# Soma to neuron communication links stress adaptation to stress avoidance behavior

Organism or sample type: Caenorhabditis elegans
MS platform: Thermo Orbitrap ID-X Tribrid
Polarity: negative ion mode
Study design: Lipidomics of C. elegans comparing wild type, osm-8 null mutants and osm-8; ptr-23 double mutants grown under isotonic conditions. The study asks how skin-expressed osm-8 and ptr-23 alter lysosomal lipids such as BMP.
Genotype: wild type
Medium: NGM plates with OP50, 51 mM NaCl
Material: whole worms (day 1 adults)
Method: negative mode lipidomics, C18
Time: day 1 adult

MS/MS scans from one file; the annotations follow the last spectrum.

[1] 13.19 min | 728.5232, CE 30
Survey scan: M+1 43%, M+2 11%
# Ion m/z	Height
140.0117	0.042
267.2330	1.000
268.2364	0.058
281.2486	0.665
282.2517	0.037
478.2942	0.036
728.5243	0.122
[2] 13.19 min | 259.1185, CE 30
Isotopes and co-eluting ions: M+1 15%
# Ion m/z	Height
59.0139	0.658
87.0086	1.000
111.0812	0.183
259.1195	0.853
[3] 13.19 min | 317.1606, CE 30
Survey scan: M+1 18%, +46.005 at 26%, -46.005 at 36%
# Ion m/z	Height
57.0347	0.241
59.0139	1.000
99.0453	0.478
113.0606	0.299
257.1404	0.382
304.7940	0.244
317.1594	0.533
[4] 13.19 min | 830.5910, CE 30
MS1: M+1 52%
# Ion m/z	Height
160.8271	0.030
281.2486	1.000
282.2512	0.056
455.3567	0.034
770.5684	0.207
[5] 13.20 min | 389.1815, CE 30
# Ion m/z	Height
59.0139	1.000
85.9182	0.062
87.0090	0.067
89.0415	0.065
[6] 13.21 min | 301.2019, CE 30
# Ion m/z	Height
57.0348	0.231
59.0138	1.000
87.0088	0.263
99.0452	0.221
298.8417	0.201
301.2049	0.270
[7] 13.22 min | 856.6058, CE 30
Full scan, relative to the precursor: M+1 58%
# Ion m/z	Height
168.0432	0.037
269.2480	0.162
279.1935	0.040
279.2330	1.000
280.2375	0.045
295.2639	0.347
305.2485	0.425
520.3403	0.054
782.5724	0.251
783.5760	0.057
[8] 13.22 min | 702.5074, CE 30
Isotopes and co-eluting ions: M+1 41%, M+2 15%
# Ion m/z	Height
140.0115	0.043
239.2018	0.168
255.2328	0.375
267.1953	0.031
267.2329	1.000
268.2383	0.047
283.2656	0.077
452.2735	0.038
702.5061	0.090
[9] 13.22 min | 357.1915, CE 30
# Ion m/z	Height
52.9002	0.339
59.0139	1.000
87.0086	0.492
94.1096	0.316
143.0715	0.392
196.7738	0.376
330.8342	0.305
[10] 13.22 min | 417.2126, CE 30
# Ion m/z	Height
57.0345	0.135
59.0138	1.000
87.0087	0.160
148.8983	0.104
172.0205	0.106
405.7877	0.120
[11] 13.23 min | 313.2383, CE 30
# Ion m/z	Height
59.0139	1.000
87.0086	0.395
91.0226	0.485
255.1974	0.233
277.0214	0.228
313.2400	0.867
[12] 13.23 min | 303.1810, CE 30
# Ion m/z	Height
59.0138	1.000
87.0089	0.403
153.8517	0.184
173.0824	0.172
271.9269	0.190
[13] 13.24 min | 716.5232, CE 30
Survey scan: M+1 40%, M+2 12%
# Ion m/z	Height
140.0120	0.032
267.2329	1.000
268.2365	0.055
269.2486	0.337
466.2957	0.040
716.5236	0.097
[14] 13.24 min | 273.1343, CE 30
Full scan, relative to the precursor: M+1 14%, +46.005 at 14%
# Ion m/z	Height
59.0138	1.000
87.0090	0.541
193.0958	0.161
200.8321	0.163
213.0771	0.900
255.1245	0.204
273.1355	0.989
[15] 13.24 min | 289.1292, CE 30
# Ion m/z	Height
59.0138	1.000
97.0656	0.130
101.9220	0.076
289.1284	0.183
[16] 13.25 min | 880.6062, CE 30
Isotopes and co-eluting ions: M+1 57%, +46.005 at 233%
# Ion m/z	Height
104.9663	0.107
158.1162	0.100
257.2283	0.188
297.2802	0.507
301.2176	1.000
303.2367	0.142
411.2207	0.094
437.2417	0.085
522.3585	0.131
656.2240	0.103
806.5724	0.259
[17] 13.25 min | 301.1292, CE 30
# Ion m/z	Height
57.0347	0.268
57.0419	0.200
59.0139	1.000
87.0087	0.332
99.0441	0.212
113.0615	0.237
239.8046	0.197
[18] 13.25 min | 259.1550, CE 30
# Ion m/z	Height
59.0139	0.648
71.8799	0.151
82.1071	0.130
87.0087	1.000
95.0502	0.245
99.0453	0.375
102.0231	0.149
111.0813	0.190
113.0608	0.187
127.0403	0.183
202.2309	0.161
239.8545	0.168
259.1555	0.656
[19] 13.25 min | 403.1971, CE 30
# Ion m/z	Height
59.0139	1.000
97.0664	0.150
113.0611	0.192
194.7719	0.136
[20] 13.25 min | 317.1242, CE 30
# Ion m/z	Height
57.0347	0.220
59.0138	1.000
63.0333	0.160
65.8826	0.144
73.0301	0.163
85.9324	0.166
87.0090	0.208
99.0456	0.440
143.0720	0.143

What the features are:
1 (728.5232): Head-group and chain ions give phosphatidylethanolamine: PE 17:1_18:1, C40H76NO8P, [M-H]-. Double-bond positions are not determined.
Assigned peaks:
  m/z 728.5243 C40H75NO8P- precursor
  m/z 281.2486 C18H33O2-
  m/z 267.2330 C17H31O2-
  m/z 140.0117 C2H7NO4P-
2 (259.1185): Ion formula C12H19O6-; adduct and structure open.
Assigned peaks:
  m/z 259.1195 C12H19O6- precursor
  m/z 111.0812 C7H11O-
  m/z 87.0086 C3H3O3-
  m/z 59.0139 C2H3O2-
3 (317.1606): Ion formula C15H25O7-; adduct and structure open. Confidence 0.92.
Assigned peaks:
  m/z 317.1594 C15H25O7- precursor
  m/z 257.1404 C13H21O5-
  m/z 113.0606 C6H9O2-
  m/z 99.0453 C5H7O2-
  m/z 59.0139 C2H3O2-
  m/z 57.0347 C3H5O-
4 (830.5910): [M+HCOO]- of PC 18:1_18:1, C44H84NO8P (rule-based lipid annotation).
Assigned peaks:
  m/z 770.5684 C43H81NO8P-
  m/z 281.2486 C18H33O2-
5 (389.1815): Ion formula C18H29O9-; adduct and structure open. Confidence 0.91.
Assigned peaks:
  m/z 87.0090 C3H3O3-
  m/z 59.0139 C2H3O2-
6 (301.2019): Ion formula C16H29O5-; adduct and structure open. Confidence 0.98.
Assigned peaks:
  m/z 301.2049 C16H29O5- precursor
  m/z 99.0452 C5H7O2-
  m/z 87.0088 C3H3O3-
  m/z 59.0138 C2H3O2-
  m/z 57.0348 C3H5O-
7 (856.6058): Level 3: PC 37:3 | C45H84NO8P | [M+CH3COO]-.
Assigned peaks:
  m/z 782.5724 C44H81NO8P-
  m/z 520.3403 C26H51NO7P-
  m/z 305.2485 C20H33O2-
  m/z 295.2639 C19H35O2-
  m/z 279.2330 C18H31O2-
  m/z 269.2480 C17H33O2-
8 (702.5074): Level 3: PE 16:0_17:1 | C38H74NO8P | [M-H]-.
Assigned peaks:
  m/z 702.5061 C38H73NO8P- precursor
  m/z 267.2329 C17H31O2-
  m/z 255.2328 C16H31O2-
  m/z 239.2018 C15H27O2-
  m/z 140.0115 C2H7NO4P-
9 (357.1915): Ion formula C18H29O7-; adduct and structure open.
Assigned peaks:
  m/z 143.0715 C7H11O3-
  m/z 87.0086 C3H3O3-
  m/z 59.0139 C2H3O2-
10 (417.2126): Ion formula C20H33O9-; adduct and structure open. Confidence 0.97.
Assigned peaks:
  m/z 87.0087 C3H3O3-
  m/z 59.0138 C2H3O2-
  m/z 57.0345 C3H5O-
11 (313.2383): Ion formula C18H33O4-; adduct and structure open. Confidence 0.98.
Assigned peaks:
  m/z 313.2400 C18H33O4- precursor
  m/z 255.1974 C15H27O3-
  m/z 87.0086 C3H3O3-
  m/z 59.0139 C2H3O2-
12 (303.1810): Ion formula C15H27O6-; adduct and structure open. Confidence 0.94.
Assigned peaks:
  m/z 173.0824 C8H13O4-
  m/z 87.0089 C3H3O3-
  m/z 59.0138 C2H3O2-
13 (716.5232): phosphatidylethanolamine; PE 17:0_17:1; C39H76NO8P; [M-H]-.
Assigned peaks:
  m/z 716.5236 C39H75NO8P- precursor
  m/z 269.2486 C17H33O2-
  m/z 267.2329 C17H31O2-
14 (273.1343): Ion formula C13H21O6-; adduct and structure open.
Assigned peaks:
  m/z 273.1355 C13H21O6- precursor
  m/z 255.1245 C13H19O5-
  m/z 213.0771 C10H13O5-
  m/z 87.0090 C3H3O3-
  m/z 59.0138 C2H3O2-
15 (289.1292): Ion formula C13H21O7-; adduct and structure open.
Assigned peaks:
  m/z 289.1284 C13H21O7- precursor
  m/z 97.0656 C6H9O-
  m/z 59.0138 C2H3O2-
16 (880.6062): phosphatidylcholine; PC 19:0_20:5; C47H84NO8P; [M+CH3COO]-.
Assigned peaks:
  m/z 806.5724 C46H81NO8P-
  m/z 301.2176 C20H29O2-
  m/z 297.2802 C19H37O2-
  m/z 257.2283 C19H29-
17 (301.1292): Ion formula C14H21O7-; adduct and structure open. Confidence 0.98.
Assigned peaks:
  m/z 113.0615 C6H9O2-
  m/z 87.0087 C3H3O3-
  m/z 59.0139 C2H3O2-
  m/z 57.0347 C3H5O-
18 (259.1550): Ion formula C13H23O5-; adduct and structure open.
Assigned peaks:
  m/z 259.1555 C13H23O5- precursor
  m/z 127.0403 C6H7O3-
  m/z 113.0608 C6H9O2-
  m/z 111.0813 C7H11O-
  m/z 99.0453 C5H7O2-
  m/z 95.0502 C6H7O-
  m/z 87.0087 C3H3O3-
  m/z 59.0139 C2H3O2-
19 (403.1971): Ion formula C19H31O9-; adduct and structure open. Confidence 0.99.
Assigned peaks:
  m/z 113.0611 C6H9O2-
  m/z 97.0664 C6H9O-
  m/z 59.0139 C2H3O2-
20 (317.1242): Ion formula C14H21O8-; adduct and structure open.
Assigned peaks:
  m/z 143.0720 C7H11O3-
  m/z 99.0456 C5H7O2-
  m/z 87.0090 C3H3O3-
  m/z 73.0301 C3H5O2-
  m/z 59.0138 C2H3O2-
  m/z 57.0347 C3H5O-
